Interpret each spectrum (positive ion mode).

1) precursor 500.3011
strong (>30%): 117.0911 [C6H13O2+] 143.0857 [C11H11+] 145.1012 [C11H13+] 159.0806 [C11H11O+] 185.0962 [C13H13O+] 203.1067 [C13H15O2+] 313.1590
medium (5-30%): 131.0856 [C10H11+] 155.0856 [C12H11+] 177.0912 [C11H13O2+] 207.1173 [C16H15+] 285.1642 331.1697 349.1798
Annotation: C29H42NO6+; most likely C29H38O6 as [M+NH4]+. No structure assigned. Elutes at 10.2 min.

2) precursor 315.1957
strong (>30%): 187.1119 [C13H15O+] 315.1958 [precursor]
medium (5-30%): 81.0701 [C6H9+] 93.0699 [C7H9+] 95.0856 [C7H11+] 107.0855 [C8H11+] 109.1012 [C8H13+] 133.1013 [C10H13+] 151.1118 [C10H15O+] 199.1121 [C14H15O+] 213.1278 [C15H17O+] 269.1928 297.1851 [C20H25O2+ (loss of H2O)] 297.3348
Annotation: The ion is C20H27O3+. Elutes at 10.2 min.
Possible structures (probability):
- CC(C)(O)c1ccc2c(c1)C(O)CC1C(C)(C(=O)O)CCCC21C as [M+H-H2O]+ (0.08)
- CC(C)c1ccc2c(c1)C(OO)CC1C(C)(C(=O)O)CCCC21C as [M+H-H2O]+ (0.07)
- CC(C)c1ccc2c(c1)C(=O)CC1C(C)(C(=O)O)CCCC21C as [M+H]+ (0.06)
- 12-Oxograndiflorenic acid, C=C1CC23CCC4C(C)(C(=O)O)CCCC4(C)C2=CC(=O)C1C3 as [M+H]+ (0.05)
- other (0.74)

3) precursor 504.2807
strong (>30%): 101.0598 [C5H9O2+] 113.0598 [C6H9O2+] 187.0965 [C9H15O4+] 241.1436 [C13H21O4+] 287.1491 [C14H23O6+]
medium (5-30%): 89.0599 [C4H9O2+] 111.0441 [C6H7O2+] 129.0548 [C6H9O3+] 215.1073 [C14H15O2+] 243.1018 [C15H15O3+] 275.1281 [C16H19O4+] 303.1227 317.1387 349.1649
Annotation: C24H42NO10+; most likely C24H38O10 as [M+NH4]+. No structure assigned. Elutes at 10.3 min.

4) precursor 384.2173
strong (>30%): 131.0855 [C10H11+] 317.1537 [C22H21O2+ (loss of CH9NO2)]
medium (5-30%): 117.0698 [C9H9+] 129.0699 [C10H9+] 143.0855 [C11H11+] 145.0648 [C10H9O+] 145.1011 [C11H13+] 157.0648 [C11H9O+] 171.0804 [C12H11O+] 203.1064 [C13H15O2+] 239.1066 [C16H15O2+] 271.1481 [C21H19+] 299.1430 [C22H19O+ (loss of CH11NO3)] 349.1797 [C23H25O3+ (loss of H2O + NH3)]
Annotation: The ion is C23H30NO4+. Elutes at 10.3 min.

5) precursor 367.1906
strong (>30%): 131.0856 [C10H11+] 157.0650 [C11H9O+] 317.1540 [C22H21O2+ (loss of CH6O2)]
medium (5-30%): 91.0543 [C7H7+] 105.0700 [C8H9+] 117.0699 [C9H9+] 143.0857 [C11H11+] 145.0650 [C10H9O+] 145.1013 [C11H13+] 171.0806 [C12H11O+] 211.1119 [C15H15O+] 239.1069 [C16H15O2+] 271.1484 [C21H19+ (loss of C2H8O4)] 299.1433 [C22H19O+ (loss of CH8O3)]
Annotation: The ion is C23H27O4+. Elutes at 10.4 min.

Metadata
Source given for the study: environmental samples
MS platform: Q Exactive
Study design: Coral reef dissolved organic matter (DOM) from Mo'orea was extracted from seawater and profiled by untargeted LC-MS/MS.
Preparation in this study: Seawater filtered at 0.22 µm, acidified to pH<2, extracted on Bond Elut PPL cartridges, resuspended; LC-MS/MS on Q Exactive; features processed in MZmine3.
Setting: coral reef, Mo'orea
Material: seawater DOM (PPL extract)
Method: Q Exactive LC-MS/MS, PPL extract
Study: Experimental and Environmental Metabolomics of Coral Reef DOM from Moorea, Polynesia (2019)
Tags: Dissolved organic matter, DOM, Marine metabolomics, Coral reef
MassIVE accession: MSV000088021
